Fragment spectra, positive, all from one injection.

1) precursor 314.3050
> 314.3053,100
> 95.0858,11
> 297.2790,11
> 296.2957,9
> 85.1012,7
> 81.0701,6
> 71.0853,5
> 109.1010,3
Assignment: Formula C19H39NO2, ion [M+H]+. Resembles Heptadecanoyl Ethanolamide (CCCCCCCCCCCCCCCCC(=O)NCCO) but not peak for peak; possibly an isomer. The spectrum does not place double bonds or branches. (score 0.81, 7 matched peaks). tR 15.4 min.
Peak formulas, by exact mass: m/z 71.0853 C5H11+; m/z 81.0701 C6H9+; m/z 85.1012 C6H13+; m/z 95.0858 C7H11+; m/z 109.1010 C8H13+; m/z 296.2957 C19H38NO+; m/z 297.2790 C19H37O2+; m/z 314.3053 C19H40NO2+ precursor

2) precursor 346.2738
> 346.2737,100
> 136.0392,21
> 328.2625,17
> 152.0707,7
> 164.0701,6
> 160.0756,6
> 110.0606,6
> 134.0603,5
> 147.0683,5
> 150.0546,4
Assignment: Likely formula C22H35NO2 ([M+H]+, ion C22H36NO2+). (p = 0.75). tR 15.5 min.
Peak formulas, by exact mass: m/z 110.0606 C6H8NO+; m/z 134.0603 C8H8NO+; m/z 136.0392 C7H6NO2+; m/z 147.0683 C9H9NO+•; m/z 150.0546 C8H8NO2+; m/z 152.0707 C8H10NO2+; m/z 160.0756 C10H10NO+; m/z 164.0701 C9H10NO2+; m/z 328.2625 C22H34NO+; m/z 346.2737 C22H36NO2+ precursor

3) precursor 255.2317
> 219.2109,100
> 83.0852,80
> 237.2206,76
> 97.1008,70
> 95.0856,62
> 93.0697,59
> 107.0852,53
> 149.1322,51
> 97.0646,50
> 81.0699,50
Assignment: Ion formula C16H31O2+; adduct and structure open. (p = 1.00). tR 15.6 min.
Peak formulas, by exact mass: m/z 81.0699 C6H9+; m/z 83.0852 C6H11+; m/z 93.0697 C7H9+; m/z 95.0856 C7H11+; m/z 97.0646 C6H9O+; m/z 97.1008 C7H13+; m/z 107.0852 C8H11+; m/z 219.2109 C16H27+; m/z 237.2206 C16H29O+

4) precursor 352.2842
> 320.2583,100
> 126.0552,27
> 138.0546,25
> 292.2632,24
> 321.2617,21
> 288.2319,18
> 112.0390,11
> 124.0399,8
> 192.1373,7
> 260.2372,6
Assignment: Likely formula C21H37NO3 ([M+H]+, ion C21H38NO3+). (p = 0.90). tR 15.6 min.
Peak formulas, by exact mass: m/z 112.0390 C5H6NO2+; m/z 124.0399 C6H6NO2+; m/z 126.0552 C6H8NO2+; m/z 138.0546 C7H8NO2+; m/z 260.2372 C18H30N+; m/z 288.2319 C19H30NO+; m/z 292.2632 C19H34NO+; m/z 320.2583 C20H34NO2+

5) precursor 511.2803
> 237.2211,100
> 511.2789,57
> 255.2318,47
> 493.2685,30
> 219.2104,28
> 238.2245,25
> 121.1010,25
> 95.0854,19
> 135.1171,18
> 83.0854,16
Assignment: Tentative composition C29H39N2O6+. (p = 0.50). tR 15.6 min.
Peak formulas, by exact mass: m/z 83.0854 C6H11+; m/z 95.0854 C7H11+; m/z 121.1010 C9H13+; m/z 135.1171 C10H15+; m/z 219.2104 C16H27+; m/z 237.2211 C16H29O+; m/z 255.2318 C16H31O2+; m/z 493.2685 C29H37N2O5+; m/z 511.2789 C29H39N2O6+ precursor

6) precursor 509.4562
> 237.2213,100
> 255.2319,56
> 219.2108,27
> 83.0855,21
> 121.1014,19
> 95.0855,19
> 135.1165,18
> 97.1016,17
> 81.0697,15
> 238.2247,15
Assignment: Ion formula C32H61O4+; adduct and structure open. (p = 1.00). tR 15.6 min.
Peak formulas, by exact mass: m/z 81.0697 C6H9+; m/z 83.0855 C6H11+; m/z 95.0855 C7H11+; m/z 97.1016 C7H13+; m/z 121.1014 C9H13+; m/z 135.1165 C10H15+; m/z 219.2108 C16H27+; m/z 237.2213 C16H29O+; m/z 255.2319 C16H31O2+

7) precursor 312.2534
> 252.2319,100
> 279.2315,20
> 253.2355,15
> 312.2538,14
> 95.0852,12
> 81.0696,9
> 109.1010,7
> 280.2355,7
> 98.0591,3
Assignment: Tentative composition C18H34NO3+. (p = 0.57). tR 15.8 min.
Peak formulas, by exact mass: m/z 81.0696 C6H9+; m/z 95.0852 C7H11+; m/z 109.1010 C8H13+; m/z 252.2319 C16H30NO+; m/z 312.2538 C18H34NO3+ precursor

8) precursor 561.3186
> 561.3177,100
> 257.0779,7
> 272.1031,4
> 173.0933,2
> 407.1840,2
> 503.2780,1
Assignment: Likely formula C33H46O6 ([M+Na]+, ion C33H46NaO6+). (p = 0.98). tR 15.8 min.
Peak formulas, by exact mass: m/z 173.0933 C10H14NaO+; m/z 257.0779 C13H14NaO4+; m/z 561.3177 C33H46NaO6+ precursor

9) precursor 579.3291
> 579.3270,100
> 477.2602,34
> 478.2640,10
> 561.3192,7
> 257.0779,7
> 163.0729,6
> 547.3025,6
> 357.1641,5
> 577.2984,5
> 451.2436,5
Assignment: Likely formula C33H48O7 ([M+Na]+, ion C33H48NaO7+). (p = 0.94). tR 15.9 min.
Peak formulas, by exact mass: m/z 163.0729 C8H12NaO2+; m/z 257.0779 C13H14NaO4+; m/z 477.2602 C28H38NaO5+; m/z 547.3025 C32H44NaO6+; m/z 561.3192 C33H46NaO6+; m/z 579.3270 C33H48NaO7+ precursor

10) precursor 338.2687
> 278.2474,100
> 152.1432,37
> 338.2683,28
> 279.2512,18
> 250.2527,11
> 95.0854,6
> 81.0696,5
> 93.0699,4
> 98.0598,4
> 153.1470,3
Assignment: Ion formula C20H36NO3+; adduct and structure open. (p = 0.99). tR 16.1 min.
Peak formulas, by exact mass: m/z 81.0696 C6H9+; m/z 93.0699 C7H9+; m/z 95.0854 C7H11+; m/z 152.1432 C10H18N+; m/z 250.2527 C17H32N+; m/z 278.2474 C18H32NO+; m/z 338.2683 C20H36NO3+ precursor

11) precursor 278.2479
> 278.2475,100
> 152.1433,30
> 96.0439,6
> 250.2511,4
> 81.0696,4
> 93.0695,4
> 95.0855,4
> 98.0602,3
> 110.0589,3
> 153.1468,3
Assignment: Ion formula C18H32NO+; adduct and structure open. (p = 0.98). tR 16.1 min.
Peak formulas, by exact mass: m/z 81.0696 C6H9+; m/z 93.0695 C7H9+; m/z 95.0855 C7H11+; m/z 96.0439 C5H6NO+; m/z 98.0602 C5H8NO+; m/z 152.1433 C10H18N+; m/z 278.2475 C18H32NO+ precursor

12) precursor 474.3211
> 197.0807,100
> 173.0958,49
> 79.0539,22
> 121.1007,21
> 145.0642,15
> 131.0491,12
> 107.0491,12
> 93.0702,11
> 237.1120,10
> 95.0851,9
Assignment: Tentative composition C28H44NO5+. (p = 0.78). tR 16.1 min.
Peak formulas, by exact mass: m/z 79.0539 C6H7+; m/z 93.0702 C7H9+; m/z 95.0851 C7H11+; m/z 107.0491 C7H7O+; m/z 121.1007 C9H13+; m/z 131.0491 C9H7O+; m/z 145.0642 C10H9O+; m/z 173.0958 C12H13O+; m/z 197.0807 C10H13O4+; m/z 237.1120 C13H17O4+

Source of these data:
Organism or sample type: Pseudoalteromonas
Acquired on: impact II
Study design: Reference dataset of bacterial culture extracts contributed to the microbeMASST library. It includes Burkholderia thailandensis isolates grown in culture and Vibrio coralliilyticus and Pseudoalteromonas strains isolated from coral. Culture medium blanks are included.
Material: bacterial culture from coral isolate
Extract: dried (lyophilized) material
MassIVE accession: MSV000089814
